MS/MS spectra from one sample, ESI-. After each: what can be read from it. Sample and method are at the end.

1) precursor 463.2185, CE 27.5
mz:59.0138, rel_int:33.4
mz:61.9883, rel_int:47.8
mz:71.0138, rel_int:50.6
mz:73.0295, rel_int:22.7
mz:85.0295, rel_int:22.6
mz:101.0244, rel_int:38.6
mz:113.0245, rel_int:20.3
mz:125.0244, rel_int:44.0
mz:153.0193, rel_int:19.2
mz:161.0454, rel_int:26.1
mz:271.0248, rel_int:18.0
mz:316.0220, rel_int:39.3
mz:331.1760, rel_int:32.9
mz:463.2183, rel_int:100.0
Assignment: Ion formula C21H35O11-; adduct and structure open. Estimated probability 1.00.
Peak formulas, by exact mass: 59.0138: C2H3O2-; 71.0138: C3H3O2-; 73.0295: C3H5O2-; 85.0295: C4H5O2-; 101.0244: C4H5O3-; 113.0245: C5H5O3-; 125.0244: C6H5O3-; 153.0193: C7H5O4-; 161.0454: C6H9O5-; 331.1760: C16H27O7- (C5H8O4 lost); 463.2183: precursor

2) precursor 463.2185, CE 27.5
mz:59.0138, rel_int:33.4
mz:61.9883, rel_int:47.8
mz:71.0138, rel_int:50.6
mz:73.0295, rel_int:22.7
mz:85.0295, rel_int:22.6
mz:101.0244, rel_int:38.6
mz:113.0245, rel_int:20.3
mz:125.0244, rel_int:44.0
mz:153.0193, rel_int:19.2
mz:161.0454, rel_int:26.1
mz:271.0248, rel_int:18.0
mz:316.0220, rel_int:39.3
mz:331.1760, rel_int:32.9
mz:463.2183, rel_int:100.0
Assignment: Ion formula C21H35O11-; adduct and structure open. Estimated probability 1.00.
Peak formulas, by exact mass: 59.0138: C2H3O2-; 71.0138: C3H3O2-; 73.0295: C3H5O2-; 85.0295: C4H5O2-; 101.0244: C4H5O3-; 113.0245: C5H5O3-; 125.0244: C6H5O3-; 153.0193: C7H5O4-; 161.0454: C6H9O5-; 331.1760: C16H27O7- (C5H8O4 lost); 463.2183: precursor

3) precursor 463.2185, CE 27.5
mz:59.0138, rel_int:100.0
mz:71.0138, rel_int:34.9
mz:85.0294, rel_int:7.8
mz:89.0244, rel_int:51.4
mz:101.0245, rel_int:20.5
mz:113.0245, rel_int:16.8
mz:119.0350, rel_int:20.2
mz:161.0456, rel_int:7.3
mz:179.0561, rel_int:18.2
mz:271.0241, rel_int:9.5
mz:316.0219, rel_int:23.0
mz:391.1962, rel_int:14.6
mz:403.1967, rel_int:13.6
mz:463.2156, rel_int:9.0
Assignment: Ion formula C21H35O11-; adduct and structure open. Class: Prenol lipids. Estimated probability 0.99.
Peak formulas, by exact mass: 59.0138: C2H3O2-; 71.0138: C3H3O2-; 85.0294: C4H5O2-; 89.0244: C3H5O3-; 101.0245: C4H5O3-; 113.0245: C5H5O3-; 119.0350: C4H7O4-; 161.0456: C6H9O5-; 179.0561: C6H11O6-; 403.1967: C19H31O9- (C2H4O2 lost); 463.2156: precursor

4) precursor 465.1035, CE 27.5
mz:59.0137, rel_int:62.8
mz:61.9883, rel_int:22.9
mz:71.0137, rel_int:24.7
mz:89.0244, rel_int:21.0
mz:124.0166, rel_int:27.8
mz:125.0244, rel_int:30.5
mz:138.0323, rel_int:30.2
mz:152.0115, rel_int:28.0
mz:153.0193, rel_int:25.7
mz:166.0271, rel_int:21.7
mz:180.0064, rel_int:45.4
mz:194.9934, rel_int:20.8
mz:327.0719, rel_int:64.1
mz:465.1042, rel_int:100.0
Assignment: Best ion formula, uncertain: C21H21O12-. Estimated probability 0.84.
Peak formulas, by exact mass: 59.0137: C2H3O2-; 71.0137: C3H3O2-; 89.0244: C3H5O3-; 124.0166: C6H4O3-•; 125.0244: C6H5O3-; 138.0323: C7H6O3-•; 152.0115: C7H4O4-•; 153.0193: C7H5O4-; 166.0271: C8H6O4-•; 327.0719: C14H15O9- (C7H6O3 lost); 465.1042: precursor

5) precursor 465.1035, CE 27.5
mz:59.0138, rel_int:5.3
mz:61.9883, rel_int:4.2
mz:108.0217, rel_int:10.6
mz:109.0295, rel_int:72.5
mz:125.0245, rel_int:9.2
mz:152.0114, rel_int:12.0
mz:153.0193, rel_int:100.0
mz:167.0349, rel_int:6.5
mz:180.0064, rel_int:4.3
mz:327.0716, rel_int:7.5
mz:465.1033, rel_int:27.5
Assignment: Ion C21H21O12-, likely [M-H]- of C21H22O12; structure open. Estimated probability 0.95.
Candidates for C21H22O12 [M-H]-, with the chance of each: COc1cc(C(=O)OCC2OC(Oc3ccc(O)c(C(=O)O)c3)C(O)C(O)C2O)ccc1O (30%); COc1cc(C(=O)O)ccc1OC1OC(COC(=O)c2cc(O)ccc2O)C(O)C(O)C1O (5%); other (65%)
Peak formulas, by exact mass: 59.0138: C2H3O2-; 108.0217: C6H4O2-•; 109.0295: C6H5O2-; 125.0245: C6H5O3-; 152.0114: C7H4O4-•; 153.0193: C7H5O4-; 167.0349: C8H7O4-; 327.0716: C14H15O9- (C7H6O3 lost); 465.1033: precursor

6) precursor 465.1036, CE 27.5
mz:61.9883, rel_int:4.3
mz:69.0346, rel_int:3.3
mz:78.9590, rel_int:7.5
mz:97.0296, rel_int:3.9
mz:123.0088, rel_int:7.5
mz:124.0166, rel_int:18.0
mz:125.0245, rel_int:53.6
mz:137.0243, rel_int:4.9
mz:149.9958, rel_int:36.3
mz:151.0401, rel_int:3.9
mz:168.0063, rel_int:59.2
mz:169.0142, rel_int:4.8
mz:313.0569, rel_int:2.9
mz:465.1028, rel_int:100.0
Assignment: Ion C21H21O12-, likely [M-H]- of C21H22O12; structure open. Estimated probability 0.99.
Peak formulas, by exact mass: 69.0346: C4H5O-; 97.0296: C5H5O2-; 124.0166: C6H4O3-•; 125.0245: C6H5O3-; 137.0243: C7H5O3-; 151.0401: C8H7O3-; 168.0063: C7H4O5-•; 169.0142: C7H5O5-; 313.0569: C13H13O9- (C8H8O3 lost); 465.1028: precursor

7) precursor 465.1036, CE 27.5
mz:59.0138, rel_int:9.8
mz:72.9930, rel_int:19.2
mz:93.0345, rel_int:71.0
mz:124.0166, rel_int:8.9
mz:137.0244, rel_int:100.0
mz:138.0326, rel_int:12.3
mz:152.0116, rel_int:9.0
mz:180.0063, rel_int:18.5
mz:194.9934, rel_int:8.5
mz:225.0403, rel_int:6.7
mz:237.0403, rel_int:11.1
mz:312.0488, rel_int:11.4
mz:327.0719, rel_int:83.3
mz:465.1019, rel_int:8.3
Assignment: Ion formula C21H21O12-; adduct and structure open. Estimated probability 1.00.
Peak formulas, by exact mass: 59.0138: C2H3O2-; 72.9930: C2HO3-; 93.0345: C6H5O-; 137.0244: C7H5O3-; 138.0326: C7H6O3-•; 225.0403: C10H9O6-; 237.0403: C11H9O6-; 312.0488: C13H12O9-•; 327.0719: C14H15O9- (C7H6O3 lost); 465.1019: precursor

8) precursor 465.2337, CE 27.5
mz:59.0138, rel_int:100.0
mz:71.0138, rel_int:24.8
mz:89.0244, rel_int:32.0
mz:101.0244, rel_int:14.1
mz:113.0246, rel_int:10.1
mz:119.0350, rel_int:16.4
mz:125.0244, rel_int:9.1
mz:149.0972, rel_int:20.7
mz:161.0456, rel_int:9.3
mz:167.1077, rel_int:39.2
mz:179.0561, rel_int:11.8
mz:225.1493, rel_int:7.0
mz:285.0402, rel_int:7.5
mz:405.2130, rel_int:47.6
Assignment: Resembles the [M+HCOO]- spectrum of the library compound (CC(O)C=CC1(O)C(C)C(OC2OC(CO)C(O)C(O)C2O)C(O)CC1(C)C, m/z 451.2185); the precursor differs by +CH2. Ion C21H37O11-, neutral C20H36O9. The scaffold is a hypothesis.
Peak formulas, by exact mass: 59.0138: C2H3O2-; 71.0138: C3H3O2-; 89.0244: C3H5O3-; 101.0244: C4H5O3-; 113.0246: C5H5O3-; 119.0350: C4H7O4-; 125.0244: C6H5O3-; 161.0456: C6H9O5-; 179.0561: C6H11O6-; 405.2130: C19H33O9- (C2H4O2 lost)

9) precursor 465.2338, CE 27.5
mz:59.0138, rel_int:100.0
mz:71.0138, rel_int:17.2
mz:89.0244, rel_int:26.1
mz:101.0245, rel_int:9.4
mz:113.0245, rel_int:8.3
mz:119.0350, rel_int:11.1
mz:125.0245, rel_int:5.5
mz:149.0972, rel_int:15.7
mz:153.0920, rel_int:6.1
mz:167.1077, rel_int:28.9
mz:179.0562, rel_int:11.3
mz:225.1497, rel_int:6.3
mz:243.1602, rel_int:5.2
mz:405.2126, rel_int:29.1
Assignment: Ion formula C21H37O11-; adduct and structure open. Estimated probability 1.00.
Peak formulas, by exact mass: 59.0138: C2H3O2-; 71.0138: C3H3O2-; 89.0244: C3H5O3-; 101.0245: C4H5O3-; 113.0245: C5H5O3-; 119.0350: C4H7O4-; 125.0245: C6H5O3-; 149.0972: C10H13O-; 153.0920: C9H13O2-; 167.1077: C10H15O2-; 179.0562: C6H11O6-; 225.1497: C13H21O3-; 243.1602: C13H23O4-; 405.2126: C19H33O9- (C2H4O2 lost)

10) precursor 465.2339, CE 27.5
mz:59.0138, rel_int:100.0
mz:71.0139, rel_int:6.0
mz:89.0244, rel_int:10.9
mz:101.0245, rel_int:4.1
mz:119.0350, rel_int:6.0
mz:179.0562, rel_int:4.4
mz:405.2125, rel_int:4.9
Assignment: Ion formula C21H37O11-; adduct and structure open. Estimated probability 0.99.
Peak formulas, by exact mass: 59.0138: C2H3O2-; 71.0139: C3H3O2-; 89.0244: C3H5O3-; 101.0245: C4H5O3-; 119.0350: C4H7O4-; 179.0562: C6H11O6-; 405.2125: C19H33O9- (C2H4O2 lost)

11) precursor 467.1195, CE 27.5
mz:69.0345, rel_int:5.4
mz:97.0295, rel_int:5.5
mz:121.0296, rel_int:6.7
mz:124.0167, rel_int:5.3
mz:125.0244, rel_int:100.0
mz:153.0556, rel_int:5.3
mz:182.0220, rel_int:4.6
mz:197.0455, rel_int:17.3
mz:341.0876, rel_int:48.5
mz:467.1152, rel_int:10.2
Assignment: Ion formula C21H23O12-; adduct and structure open. Estimated probability 1.00.
Peak formulas, by exact mass: 69.0345: C4H5O-; 97.0295: C5H5O2-; 121.0296: C7H5O2-; 125.0244: C6H5O3-; 153.0556: C8H9O3-; 197.0455: C9H9O5-; 341.0876: C15H17O9- (C6H6O3 lost); 467.1152: precursor

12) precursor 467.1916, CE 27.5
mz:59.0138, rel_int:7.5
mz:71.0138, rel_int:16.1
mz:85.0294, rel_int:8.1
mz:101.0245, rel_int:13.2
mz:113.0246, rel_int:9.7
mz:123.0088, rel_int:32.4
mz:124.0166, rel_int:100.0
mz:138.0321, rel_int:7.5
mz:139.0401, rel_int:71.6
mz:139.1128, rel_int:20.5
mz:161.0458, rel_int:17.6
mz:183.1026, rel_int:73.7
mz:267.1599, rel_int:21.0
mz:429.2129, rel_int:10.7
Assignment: Ion C23H31O10-, likely [M-H]- of C23H32O10; structure open. Class: Saccharolipids. Estimated probability 0.96.
Peak formulas, by exact mass: 59.0138: C2H3O2-; 71.0138: C3H3O2-; 85.0294: C4H5O2-; 101.0245: C4H5O3-; 113.0246: C5H5O3-; 124.0166: C6H4O3-•; 139.0401: C7H7O3-; 139.1128: C9H15O-; 161.0458: C6H9O5-; 183.1026: C10H15O3-; 267.1599: C15H23O4-

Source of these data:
Study organism: Ardisia japonica
Mass spectrometer: Q Exactive
Study: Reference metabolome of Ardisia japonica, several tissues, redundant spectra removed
